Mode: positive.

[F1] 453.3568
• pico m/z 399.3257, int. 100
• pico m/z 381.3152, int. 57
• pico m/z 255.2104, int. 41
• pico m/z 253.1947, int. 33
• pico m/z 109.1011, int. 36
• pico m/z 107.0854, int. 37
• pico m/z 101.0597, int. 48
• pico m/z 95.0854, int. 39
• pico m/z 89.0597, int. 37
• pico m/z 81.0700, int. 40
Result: Composition C27H49O5+; not identified further. Likely class: Steroids and steroid derivatives. Confidence 1.00. Eluted at 5.0 min.
Peaks: 81.0700 C6H9+ | 95.0854 C7H11+ | 101.0597 C5H9O2+ | 107.0854 C8H11+ | 109.1011 C8H13+ | 381.3152 C27H41O+ (loss of H8O4) | 399.3257 C27H43O2+ (loss of 3 H2O)

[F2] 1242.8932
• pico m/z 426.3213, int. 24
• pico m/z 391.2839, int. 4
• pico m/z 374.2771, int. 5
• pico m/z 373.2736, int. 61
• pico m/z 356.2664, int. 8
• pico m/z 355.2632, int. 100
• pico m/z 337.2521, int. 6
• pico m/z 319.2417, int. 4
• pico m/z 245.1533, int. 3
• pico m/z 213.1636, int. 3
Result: No confident match or formula. Eluted at 4.9 min.

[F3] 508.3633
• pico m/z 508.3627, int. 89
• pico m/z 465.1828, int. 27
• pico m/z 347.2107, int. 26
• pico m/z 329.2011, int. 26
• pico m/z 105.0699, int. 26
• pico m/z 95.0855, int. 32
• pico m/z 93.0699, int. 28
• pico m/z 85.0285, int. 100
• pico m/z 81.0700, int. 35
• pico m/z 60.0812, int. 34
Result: Level 3: CAR 22:4;O2 | C29H49NO6 | [M+H]+. Eluted at 5.3 min.
Peaks: 60.0812 C3H10N+ | 81.0700 C6H9+ | 85.0285 C4H5O2+ | 93.0699 C7H9+ | 95.0855 C7H11+ | 105.0699 C8H9+ | 508.3627 C29H50NO6+ (precursor)

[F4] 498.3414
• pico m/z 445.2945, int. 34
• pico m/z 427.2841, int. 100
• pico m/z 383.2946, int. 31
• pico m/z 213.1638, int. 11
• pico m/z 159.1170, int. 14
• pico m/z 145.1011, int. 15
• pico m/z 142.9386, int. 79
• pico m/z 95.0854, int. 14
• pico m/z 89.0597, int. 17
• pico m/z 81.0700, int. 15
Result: Ion C27H48NO7+, likely [M+NH4]+ of C27H44O7; structure open. Likely class: Steroids and steroid derivatives. Confidence 0.95. Eluted at 5.0 min.
Peaks: 81.0700 C6H9+ | 95.0854 C7H11+ | 145.1011 C11H13+ | 159.1170 C12H15+ | 213.1638 C16H21+ | 383.2946 C26H39O2+ | 427.2841 C27H39O4+ (loss of H9NO3) | 445.2945 C27H41O5+ (loss of 2 H2O + NH3)
Chance of each structure for C27H44O7 [M+NH4]+: CC(CCCC(C(=O)O)C(=O)O)C1CCC2C3C(O)CC4CC(O)CCC4(C)C3CC(O)C12C (in silico) 0.13 | not listed 0.87

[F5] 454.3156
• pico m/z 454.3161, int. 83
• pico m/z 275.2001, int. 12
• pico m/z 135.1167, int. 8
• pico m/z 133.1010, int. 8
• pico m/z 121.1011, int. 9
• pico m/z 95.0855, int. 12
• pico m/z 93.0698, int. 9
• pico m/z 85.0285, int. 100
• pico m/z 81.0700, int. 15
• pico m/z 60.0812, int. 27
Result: Fragments are those of a acylcarnitine. Mass fits CAR 18:3;O2, C25H43NO6, as [M+H]+. Only the carbons, unsaturation and extra oxygens of the chain are known. Eluted at 5.3 min.
Peaks: 60.0812 C3H10N+ | 81.0700 C6H9+ | 85.0285 C4H5O2+ | 93.0698 C7H9+ | 95.0855 C7H11+ | 133.1010 C10H13+ | 135.1167 C10H15+ | 275.2001 C18H27O2+ | 454.3161 C25H44NO6+ (precursor)

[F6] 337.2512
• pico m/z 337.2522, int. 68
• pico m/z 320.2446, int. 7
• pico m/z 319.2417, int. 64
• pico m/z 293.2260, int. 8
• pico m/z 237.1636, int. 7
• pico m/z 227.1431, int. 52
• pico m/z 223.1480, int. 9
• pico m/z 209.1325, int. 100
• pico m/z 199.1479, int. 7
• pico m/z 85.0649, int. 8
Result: Best ion formula, uncertain: C24H33O+. Confidence 0.84. Eluted at 4.9 min.
Peaks: 85.0649 C5H9O+ | 199.1479 C15H19+ | 209.1325 C16H17+ | 223.1480 C17H19+ | 227.1431 C16H19O+ | 237.1636 C18H21+ | 293.2260 C22H29+ (loss of C2H4O) | 319.2417 C24H31+ (loss of H2O) | 337.2522 C24H33O+ (precursor)

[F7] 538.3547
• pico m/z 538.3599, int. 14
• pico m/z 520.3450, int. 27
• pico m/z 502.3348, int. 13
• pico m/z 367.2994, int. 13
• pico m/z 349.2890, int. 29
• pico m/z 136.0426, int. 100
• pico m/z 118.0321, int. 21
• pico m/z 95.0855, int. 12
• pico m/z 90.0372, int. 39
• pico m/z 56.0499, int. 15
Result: Ion C30H52NO5S+, likely [M+H]+ of C30H51NO5S; structure open. Likely class: Steroids and steroid derivatives. Confidence 0.82. Eluted at 5.1 min.
Peaks: 56.0499 C3H6N+ | 90.0372 C3H8NS+ | 95.0855 C7H11+ | 118.0321 C4H8NOS+ | 136.0426 C4H10NO2S+ | 367.2994 C26H39O+ | 502.3348 C30H48NO3S+ (loss of 2 H2O) | 520.3450 C30H50NO4S+ (loss of H2O) | 538.3599 C30H52NO5S+ (precursor)

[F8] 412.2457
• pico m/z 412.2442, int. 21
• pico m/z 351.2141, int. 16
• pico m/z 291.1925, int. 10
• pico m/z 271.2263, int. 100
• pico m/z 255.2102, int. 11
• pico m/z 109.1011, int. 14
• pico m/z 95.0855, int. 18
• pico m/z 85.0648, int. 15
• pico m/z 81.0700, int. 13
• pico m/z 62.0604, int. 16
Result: [M+H]+ of LPE 13:0, C18H38NO7P (rule-based lipid annotation). Branching and the place of the chain on the backbone are not determined. Eluted at 5.3 min.
Peaks: 62.0604 C2H8NO+ | 81.0700 C6H9+ | 85.0648 C5H9O+ | 95.0855 C7H11+ | 109.1011 C8H13+ | 271.2263 C16H31O3+ | 412.2442 C18H39NO7P+ (precursor)

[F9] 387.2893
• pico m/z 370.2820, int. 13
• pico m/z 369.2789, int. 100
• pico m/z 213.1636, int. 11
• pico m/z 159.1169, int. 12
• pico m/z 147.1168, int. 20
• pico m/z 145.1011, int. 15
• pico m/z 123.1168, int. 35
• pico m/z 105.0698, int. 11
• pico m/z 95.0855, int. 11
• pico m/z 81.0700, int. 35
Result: Composition C25H39O3+; not identified further. Likely class: Steroids and steroid derivatives. Confidence 1.00. Eluted at 5.3 min.
Peaks: 81.0700 C6H9+ | 95.0855 C7H11+ | 105.0698 C8H9+ | 123.1168 C9H15+ | 145.1011 C11H13+ | 147.1168 C11H15+ | 159.1169 C12H15+ | 213.1636 C16H21+ | 369.2789 C25H37O2+ (loss of H2O)

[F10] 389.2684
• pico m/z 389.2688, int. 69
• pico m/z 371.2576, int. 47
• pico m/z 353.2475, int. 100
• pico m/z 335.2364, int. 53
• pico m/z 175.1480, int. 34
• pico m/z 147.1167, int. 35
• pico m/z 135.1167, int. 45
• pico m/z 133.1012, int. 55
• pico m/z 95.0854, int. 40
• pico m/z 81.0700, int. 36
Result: Level 3: related to the [M+H-H2O]+ ion of ChenoDeoxyCholic acid, CC(CCC(=O)O)C1CCC2C3C(O)CC4CC(O)CCC4(C)C3CCC12C, with +O -H2 (+13.9793 Da). That gives C24H37O4+. Treat the relationship as a lead only. Eluted at 5.2 min.
Peaks: 81.0700 C6H9+ | 95.0854 C7H11+ | 133.1012 C10H13+ | 135.1167 C10H15+ | 147.1167 C11H15+ | 175.1480 C13H19+ | 335.2364 C24H31O+ (loss of 3 H2O) | 353.2475 C24H33O2+ (loss of 2 H2O) | 371.2576 C24H35O3+ (loss of H2O) | 389.2688 C24H37O4+ (precursor)

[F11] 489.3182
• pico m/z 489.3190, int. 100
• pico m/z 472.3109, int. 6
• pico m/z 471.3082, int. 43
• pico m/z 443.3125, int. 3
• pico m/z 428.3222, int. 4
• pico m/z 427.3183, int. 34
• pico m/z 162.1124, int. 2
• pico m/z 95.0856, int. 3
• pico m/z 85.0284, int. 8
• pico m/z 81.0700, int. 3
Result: Ion C27H46NaO6+, likely [M+Na]+ of C27H46O6; structure open. Confidence 0.98. Eluted at 5.2 min.
Peaks: 81.0700 C6H9+ | 85.0284 C4H5O2+ | 95.0856 C7H11+ | 427.3183 C26H44NaO3+ (loss of CH2O3) | 443.3125 C26H44NaO4+ (loss of CH2O2) | 471.3082 C27H44NaO5+ (loss of H2O) | 489.3190 C27H46NaO6+ (precursor)

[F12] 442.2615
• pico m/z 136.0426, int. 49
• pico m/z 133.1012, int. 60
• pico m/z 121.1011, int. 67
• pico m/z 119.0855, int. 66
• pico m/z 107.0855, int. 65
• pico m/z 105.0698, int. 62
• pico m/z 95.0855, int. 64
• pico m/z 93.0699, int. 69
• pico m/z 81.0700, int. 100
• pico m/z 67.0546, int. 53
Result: Ion C23H40NO5S+, likely [M+H]+ of C23H39NO5S; structure open. Confidence 0.78. Eluted at 4.9 min.
Peaks: 67.0546 C5H7+ | 81.0700 C6H9+ | 93.0699 C7H9+ | 95.0855 C7H11+ | 105.0698 C8H9+ | 107.0855 C8H11+ | 119.0855 C9H11+ | 133.1012 C10H13+ | 136.0426 C4H10NO2S+

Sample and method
Source: Homo sapiens
MS platform: Q Exactive
Study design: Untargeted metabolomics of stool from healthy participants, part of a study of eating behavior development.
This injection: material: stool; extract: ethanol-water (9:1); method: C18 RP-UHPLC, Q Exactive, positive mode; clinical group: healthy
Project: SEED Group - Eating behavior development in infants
